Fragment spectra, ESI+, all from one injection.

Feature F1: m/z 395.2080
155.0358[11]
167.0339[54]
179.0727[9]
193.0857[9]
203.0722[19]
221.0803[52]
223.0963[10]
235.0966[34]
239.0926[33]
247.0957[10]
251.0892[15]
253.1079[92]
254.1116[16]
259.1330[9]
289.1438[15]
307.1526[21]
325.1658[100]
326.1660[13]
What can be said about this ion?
Not annotated. It comes off at 7.0 min.

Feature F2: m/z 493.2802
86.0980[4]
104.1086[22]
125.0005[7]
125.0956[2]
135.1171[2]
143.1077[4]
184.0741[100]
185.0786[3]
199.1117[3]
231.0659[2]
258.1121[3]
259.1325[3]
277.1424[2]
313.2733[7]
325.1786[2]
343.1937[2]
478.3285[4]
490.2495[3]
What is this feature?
No annotation. It comes off at 7.0 min.

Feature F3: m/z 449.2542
113.0602[28] C6H9O2+
175.1119[45] C12H15O+
215.1088[27] C14H15O2+
217.0868[31] C13H13O3+
217.1216[29]
233.1176[52] C14H17O3+
257.1170[37]
275.1280[73] C16H19O4+
289.1446[49] C17H21O4+
293.1399[51] C16H21O5+
301.1801[53] C19H25O3+
325.1788[45]
327.1595[35]
343.1908[79] C21H27O4+
345.1707[46] C20H25O5+
361.2029[37] C21H29O5+ loss of C4H8O2
413.2332[52] C25H33O5+ loss of 2 H2O
431.2427[100] C25H35O6+ loss of H2O
Which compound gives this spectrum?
Ion C25H37O7+, likely [M+H]+ of C25H36O7; structure open. (p = 0.95). It comes off at 7.0 min.

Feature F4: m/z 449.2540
175.1120[44] C12H15O+
215.1064[41]
217.1225[37] C14H17O2+
221.0816[61] C12H13O4+
233.1176[65] C14H17O3+
239.0927[79] C12H15O5+
257.1175[54] C16H17O3+
275.1286[96] C16H19O4+
283.1700[34] C19H23O2+
293.1388[80] C16H21O5+
301.1802[54] C19H25O3+
325.1815[42]
327.1602[44]
343.1915[78] C21H27O4+
345.1697[59] C20H25O5+
361.2010[36] C21H29O5+ loss of C4H8O2
413.2330[56] C25H33O5+ loss of 2 H2O
431.2435[100] C25H35O6+ loss of H2O
What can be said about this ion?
Ion C25H37O7+, likely [M+H]+ of C25H36O7; structure open. (p = 0.92). It comes off at 7.1 min.

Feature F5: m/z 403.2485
133.0653[2]
151.0402[3]
163.0394[2]
193.0500[3]
205.0501[100] C11H9O4+
206.0537[14]
207.1023[4]
219.1028[7] C13H15O3+
223.0621[3]
259.0978[3]
261.1133[51] C15H17O4+
262.1157[8]
279.1233[8] C15H19O5+
Annotation?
Ion C24H35O5+, likely [M+H]+ of C24H34O5; structure open. (p = 0.94). It comes off at 7.1 min.

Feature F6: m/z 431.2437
181.0136[27] C8H5O5+
199.0240[14] C8H7O6+
221.0815[14] C12H13O4+
233.1178[12] C14H17O3+
237.0766[100] C12H13O5+
238.0807[15]
257.1168[15]
271.1342[16] C17H19O3+
273.1121[16] C16H17O4+
275.1281[33] C16H19O4+
289.1425[13]
293.1391[22] C16H21O5+
321.1695[15] C18H25O5+
327.1597[66] C20H23O4+
328.1643[16]
343.1912[13] C21H27O4+ loss of C4H8O2
345.1705[66] C20H25O5+ loss of C5H10O
346.1741[14]
Identity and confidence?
Best ion formula, uncertain: C25H35O6+. (p = 0.88). It comes off at 7.1 min.

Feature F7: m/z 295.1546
147.0806[5] C10H11O+
157.0656[2]
161.0610[2]
165.0922[3]
167.0350[3]
175.0763[17] C11H11O2+
176.0772[2]
179.0347[15] C9H7O4+
179.0706[13] C10H11O3+
183.0300[6] C8H7O5+
185.0630[2]
193.0874[4]
203.0703[15]
206.0567[4]
221.0810[100] C12H13O4+ loss of C4H10O
222.0844[10]
239.0919[59] C12H15O5+ loss of C4H8
240.0951[8]
Best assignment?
Ion C16H23O5+, likely [M+H]+ of C16H22O5; structure open. (p = 0.98). It comes off at 7.1 min.

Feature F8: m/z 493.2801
201.1273[46]
243.1380[69] C16H19O2+
245.1191[38] C15H17O3+
259.1340[35] C16H19O3+
261.1483[37]
261.1851[41] C17H25O2+
285.1482[63]
287.1287[41] C17H19O4+
303.1589[40]
327.1960[100] C21H27O3+
343.1913[39] C21H27O4+
345.2069[83] C21H29O4+
355.1913[58]
369.2062[51]
371.1848[45]
373.1996[46]
429.2640[64] C26H37O5+ loss of CH2O2 + H2O
457.2578[48]
What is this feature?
Ion C27H41O8+, likely [M+H]+ of C27H40O8; structure open. (p = 0.92). It comes off at 7.2 min.

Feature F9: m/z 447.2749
221.0809[44] C12H13O4+
233.0825[19] C13H13O4+
239.0923[90] C12H15O5+
271.1338[19] C17H19O3+
275.1281[29] C16H19O4+
279.1233[17] C15H19O5+
287.1286[32] C17H19O4+
289.1437[67] C17H21O4+
293.1395[28] C16H21O5+
305.1398[42] C17H21O5+
307.1545[20] C17H23O5+
323.1502[30] C17H23O6+
343.1913[26] C21H27O4+
345.1689[20]
359.1859[18] C21H27O5+ loss of C5H12O
361.2025[100] C21H29O5+ loss of C5H10O
362.2056[26]
379.2107[34]
Annotation?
Composition C26H39O6+; not identified further. (p = 0.90). It comes off at 7.2 min.

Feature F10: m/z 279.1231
93.0709[4] C7H9+
95.0878[5]
105.0718[4]
113.0954[4]
139.0402[8] C7H7O3+
155.0348[5] C7H7O4+
167.0346[100] C8H7O4+
168.0392[8]
175.0787[4]
177.0528[4]
181.0169[3]
189.0556[14] C11H9O3+ loss of C4H10O2
205.0507[5] C11H9O4+ loss of C4H10O
207.0639[6]
221.0817[4] C12H13O4+ loss of C3H6O
223.0633[11]
223.0943[9]
261.1129[3]
What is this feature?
Composition C15H19O5+; not identified further. (p = 0.96). It comes off at 7.3 min.

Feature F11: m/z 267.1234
91.0546[2]
109.0652[7] C7H9O+
119.0495[4] C8H7O+
137.0596[3]
147.0441[6] C9H7O2+
151.0398[2]
165.0563[4] C9H9O3+
167.0362[2]
169.0488[6]
175.0390[15]
177.0558[2]
193.0500[100] C10H9O4+ loss of C4H10O
194.0541[8]
211.0609[45] C10H11O5+ loss of C4H8
What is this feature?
Ion C14H19O5+, likely [M+H]+ of C14H18O5; structure open. (p = 0.98). It comes off at 7.3 min.

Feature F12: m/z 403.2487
151.0391[3]
177.0561[3]
189.0555[18] C11H9O3+
190.0590[3]
195.0653[6]
201.0549[3]
205.0863[4]
207.0661[60] C11H11O4+
208.0694[7]
217.0871[10] C13H13O3+
219.0667[3]
223.0976[12] C12H15O4+
235.0980[7] C13H15O4+
243.1021[13]
261.1124[37] C15H17O4+
262.1170[7]
279.1236[100] C15H19O5+
280.1267[14]
What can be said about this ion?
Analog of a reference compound (CCC(C)C(=O)C1C(=O)C(C)=C2OC(C(C)(O)CCC=C(C)C)CC2(CC=C(C)C)C1=O); mass difference -42.0470, -C3H6. Ion C24H35O5+, neutral C24H34O5. The scaffold is a hypothesis. It comes off at 7.3 min.

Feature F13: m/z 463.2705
223.0966[32] C12H15O4+
231.1391[36] C15H19O2+
239.0916[45] C12H15O5+
247.1337[65] C15H19O3+
259.1345[35] C16H19O3+
273.1490[34] C17H21O3+
275.1289[46] C16H19O4+
289.1434[94] C17H21O4+
307.1548[100] C17H23O5+
315.1954[43] C20H27O3+
327.1213[44]
343.1892[58]
357.2097[37] C22H29O4+
359.1860[44] C21H27O5+
361.2002[40]
427.2493[43] C26H35O5+ loss of 2 H2O
445.2618[77] C26H37O6+ loss of H2O
446.2639[31]
Annotation?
Ion C26H39O7+, likely [M+H]+ of C26H38O7; structure open. (p = 0.97). It comes off at 7.3 min.

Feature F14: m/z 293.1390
109.0293[8] C6H5O2+
149.0238[6] C8H5O3+
151.0392[6] C8H7O3+
167.0351[3]
175.0392[3]
177.0188[100] C9H5O4+
178.0220[10]
179.0238[3]
193.0497[5] C10H9O4+
195.0295[69] C9H7O5+ loss of C7H14
196.0323[5]
201.0550[3]
219.0659[73] C12H11O4+ loss of C4H10O
220.0691[8]
233.0822[7] C13H13O4+ loss of C3H8O
275.1285[7] C16H19O4+ loss of H2O
Best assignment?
Composition C16H21O5+; not identified further. Class: Benzopyrans. (p = 1.00). It comes off at 7.4 min.

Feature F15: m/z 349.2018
151.0396[4]
177.0190[37] C9H5O4+
193.0511[5] C10H9O4+
195.0290[27] C9H7O5+
207.0666[7] C11H11O4+
207.1029[4]
219.0656[100] C12H11O4+
220.0688[10]
221.0818[6] C12H13O4+
225.0774[5] C11H13O5+
231.0663[4]
233.0821[17] C13H13O4+
261.1126[4]
273.1111[5]
275.1287[35] C16H19O4+ loss of C4H10O
276.1331[4]
279.1235[5] C15H19O5+ loss of C5H10
293.1390[3]
Annotation?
Ion C20H29O5+, likely [M+H]+ of C20H28O5; structure open. (p = 0.97). It comes off at 7.4 min.
Possible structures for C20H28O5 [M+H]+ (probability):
CC(C)=CCc1c(O)c(CC=C(C)C)c(O)c(C(=O)CC(C)O)c1O (in silico) (0.09)
CC(C)=CCc1c(O)c2c(c(C(=O)C(C)C)c1O)OC(C(C)(C)O)C2 (0.04)
none of these (0.87)

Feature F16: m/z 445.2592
221.0819[17] C12H13O4+
233.1175[18] C14H17O3+
239.0923[16] C12H15O5+
251.0931[25] C13H15O5+
263.1273[15]
271.1328[15] C17H19O3+
275.1283[40] C16H19O4+
287.1281[24] C17H19O4+
289.1446[36] C17H21O4+
305.1394[15] C17H21O5+
335.1852[23] C19H27O5+
341.1754[40] C21H25O4+
342.1778[12]
343.1890[16]
359.1855[100] C21H27O5+ loss of C5H10O
360.1887[26]
361.2026[26] C21H29O5+ loss of C5H8O
445.2558[14] C26H37O6+ precursor
What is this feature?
Best ion formula, uncertain: C26H37O6+. (p = 0.87). It comes off at 7.4 min.

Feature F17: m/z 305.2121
107.0873[11]
121.1016[12] C9H13+
131.0862[19] C10H11+
133.1029[13]
135.0803[18] C9H11O+
145.1019[20] C11H13+
147.1178[13] C11H15+
149.0970[34] C10H13O+
159.1185[14] C12H15+
163.0762[22] C10H11O2+
163.1132[14] C11H15O+
175.1484[27] C13H19+
181.0145[14]
187.1491[21] C14H19+
205.1592[100] C14H21O+
217.0870[18]
219.1393[23] C14H19O2+ loss of C5H10O
261.2226[21] C18H29O+ loss of CO2
Best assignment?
Composition C19H29O3+; not identified further. (p = 0.99). It comes off at 7.4 min.

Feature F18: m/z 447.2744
167.0341[57] C8H7O4+
207.0659[100] C11H11O4+
215.1069[37] C14H15O2+
221.0809[76] C12H13O4+
225.0762[74] C11H13O5+
239.0933[37] C12H15O5+
249.0762[34] C13H13O5+
259.1340[40] C16H19O3+
271.1341[58] C17H19O3+
275.1286[57] C16H19O4+
279.1247[36] C15H19O5+
287.1283[41] C17H19O4+
289.1447[57] C17H21O4+
293.1375[40]
305.1404[52] C17H21O5+
325.1789[41]
343.1897[83]
361.2018[39] C21H29O5+ loss of C5H10O
Annotation?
Composition C26H39O6+; not identified further. (p = 0.92). It comes off at 7.5 min.

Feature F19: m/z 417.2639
175.0397[9] C10H7O3+
175.0758[14] C11H11O2+
201.1289[12] C14H17O+
203.0705[22] C12H11O3+
215.1058[12]
217.0863[80] C13H13O3+
218.0903[15]
219.0659[23] C12H11O4+
219.1003[8]
221.0818[21] C12H13O4+
229.1228[25] C15H17O2+
257.1183[80] C16H17O3+
258.1205[11]
273.1130[15] C16H17O4+
273.1479[21]
275.1287[100] C16H19O4+
276.1320[23]
277.1413[11]
Annotation?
Ion C25H37O5+, likely [M+H]+ of C25H36O5; structure open. (p = 0.94). It comes off at 7.5 min.
Possible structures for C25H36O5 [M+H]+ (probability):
Colupox a, CC(C)=CCC1(CC=C(C)C)C(=O)C(C(=O)C(C)C)=C2OC(C(C)(C)O)CC2=C1O (0.15)
none of these (0.85)

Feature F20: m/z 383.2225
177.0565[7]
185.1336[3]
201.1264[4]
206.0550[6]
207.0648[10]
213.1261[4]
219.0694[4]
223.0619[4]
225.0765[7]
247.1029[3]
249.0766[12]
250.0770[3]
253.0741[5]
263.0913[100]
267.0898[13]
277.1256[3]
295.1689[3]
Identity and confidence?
Unassigned. It comes off at 7.5 min.

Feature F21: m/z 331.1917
121.0650[25] C8H9O+
137.0621[20]
165.0552[11] C9H9O3+
175.0741[9]
187.1107[9]
191.0686[15]
201.1286[34] C14H17O+
209.0814[14] C11H13O4+
211.1150[15]
215.0713[14] C13H11O3+
217.0864[31] C13H13O3+
229.1254[32]
239.1091[15]
257.1183[100] C16H17O3+ loss of C4H10O
258.1232[13]
259.1331[9] C16H19O3+ loss of C4H8O
275.1287[92] C16H19O4+ loss of C4H8
276.1363[20] C16H20O4+•
Best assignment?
Composition C20H27O4+; not identified further. (p = 0.99). It comes off at 7.6 min.

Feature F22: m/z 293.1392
121.0648[15] C8H9O+
135.0789[9]
147.0829[14]
151.0398[10] C8H7O3+
161.0607[19] C10H9O2+
163.0405[16] C9H7O3+
167.0351[26] C8H7O4+
175.0761[30] C11H11O2+
177.0536[10]
203.0707[100] C12H11O3+ loss of C4H10O2
204.0717[9]
217.0845[17]
221.0807[24]
223.0978[10] C12H15O4+ loss of C4H6O
235.0959[10]
257.1185[15] C16H17O3+ loss of 2 H2O
275.1306[12]
293.1402[9] C16H21O5+ precursor
Annotation?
Composition C16H21O5+; not identified further. Possibly formed in the source. (p = 1.00). It comes off at 7.6 min.

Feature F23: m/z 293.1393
121.0655[6] C8H9O+
139.0397[10] C7H7O3+
147.0815[6] C10H11O+
151.0393[10] C8H7O3+
163.0385[7]
167.0342[100] C8H7O4+
168.0376[9]
175.0756[12] C11H11O2+
193.0505[5] C10H9O4+
203.0713[41] C12H11O3+ loss of C4H10O2
204.0740[6]
217.0861[9] C13H13O3+ loss of C3H8O2
221.0812[10] C12H13O4+ loss of C4H8O
223.0980[22] C12H15O4+ loss of C4H6O
235.0965[7] C13H15O4+ loss of C3H6O
257.1161[8]
275.1286[8] C16H19O4+ loss of H2O
293.1393[5] C16H21O5+ precursor
Identity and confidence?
Composition C16H21O5+; not identified further. (p = 1.00). It comes off at 7.6 min.

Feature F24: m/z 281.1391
123.0811[2]
133.0660[5] C9H9O+
151.0765[4] C9H11O2+
161.0602[12] C10H9O2+
165.0551[6] C9H9O3+
179.0711[8] C10H11O3+
189.0560[12]
207.0660[100] C11H11O4+ loss of C4H10O
208.0689[12]
225.0762[31] C11H13O5+ loss of C4H8
226.0796[4]
Best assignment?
Ion C15H21O5+, likely [M+H]+ of C15H20O5; structure open. (p = 0.97). It comes off at 7.6 min.

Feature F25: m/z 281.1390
123.0811[3]
133.0651[5] C9H9O+
137.0604[2]
151.0758[5] C9H11O2+
161.0603[13] C10H9O2+
164.0471[2]
165.0551[8] C9H9O3+
179.0709[8] C10H11O3+
189.0555[11]
207.0658[100] C11H11O4+ loss of C4H10O
208.0693[10]
225.0765[28] C11H13O5+ loss of C4H8
226.0799[3]
What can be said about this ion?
Ion C15H21O5+, likely [M+H]+ of C15H20O5; structure open. (p = 0.97). It comes off at 7.7 min.

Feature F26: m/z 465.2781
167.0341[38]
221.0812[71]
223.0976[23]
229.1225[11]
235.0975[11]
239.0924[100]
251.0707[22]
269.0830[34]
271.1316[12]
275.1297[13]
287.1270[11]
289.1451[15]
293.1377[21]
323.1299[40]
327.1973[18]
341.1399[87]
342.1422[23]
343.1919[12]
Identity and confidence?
Unassigned. It comes off at 7.7 min.

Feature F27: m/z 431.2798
175.0403[10] C10H7O3+
175.0763[15] C11H11O2+
217.0868[99] C13H13O3+
218.0909[13]
219.1023[15] C13H15O3+
229.0876[10] C14H13O3+
229.1228[7] C15H17O2+
231.0654[9] C13H11O4+
233.0817[32] C13H13O4+
235.0971[35] C13H15O4+
271.1341[48] C17H19O3+
272.1378[10]
273.1485[22] C17H21O3+
287.1279[10] C17H19O4+
289.1443[100] C17H21O4+
290.1478[20]
291.1592[19] C17H23O4+
429.3194[8]
What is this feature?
Ion C26H39O5+, likely [M+H]+ of C26H38O5; structure open. (p = 0.94). It comes off at 7.8 min.

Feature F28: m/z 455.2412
231.0642[7] C11H12NaO4+
233.0415[10]
260.0669[10]
289.1055[53] C14H18NaO5+
290.1101[9]
311.1257[10] C17H20NaO4+
317.1010[100] C15H18NaO6+
318.1063[44]
319.1123[9]
329.1365[12] C17H22NaO5+
341.1761[7] C21H25O4+
369.1679[20] C20H26NaO5+ loss of C5H10O
371.1841[17] C20H28NaO5+ loss of C5H8O
387.1791[18] C20H28NaO6+ loss of C5H8
419.2184[11]
437.2305[60] C25H34NaO5+ loss of H2O
438.2341[17]
455.2415[67] C25H36NaO6+ precursor
Identity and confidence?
Ion C25H36NaO6+, likely [M+Na]+ of C25H36O6; structure open. (p = 0.98). It comes off at 7.8 min.

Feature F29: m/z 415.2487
201.1262[21]
205.0849[26]
217.0871[100] C13H13O3+
229.1231[23] C15H17O2+
233.0832[24] C13H13O4+
243.1729[24]
257.1169[58]
271.1330[45] C17H19O3+
271.1672[24]
273.1505[46] C17H21O3+
275.1284[99] C16H19O4+
289.1454[36] C17H21O4+
293.1400[55] C16H21O5+
313.1789[30]
347.1882[31] C20H27O5+ loss of C5H8
379.2285[27] C25H31O3+ loss of 2 H2O
397.2390[53] C25H33O4+ loss of H2O
415.2463[27] C25H35O5+ precursor
What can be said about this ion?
Composition C25H35O5+; not identified further. (p = 0.98). It comes off at 7.8 min.

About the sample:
Source given for the study: food fermentation metagenome
Mass spectrometer: maXis
Preparation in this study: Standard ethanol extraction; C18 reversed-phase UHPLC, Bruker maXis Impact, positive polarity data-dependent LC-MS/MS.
Method: maXis Impact, C18 RP-UHPLC, positive mode LC-MS/MS
Material: Grain_mixtures_zoo_foods_other_plant
Food description: Styrian Golding hops pellet
Dose: 10 uL injection
Extract: ethanol
Data set: GFOP - Food - Plate4 fermented
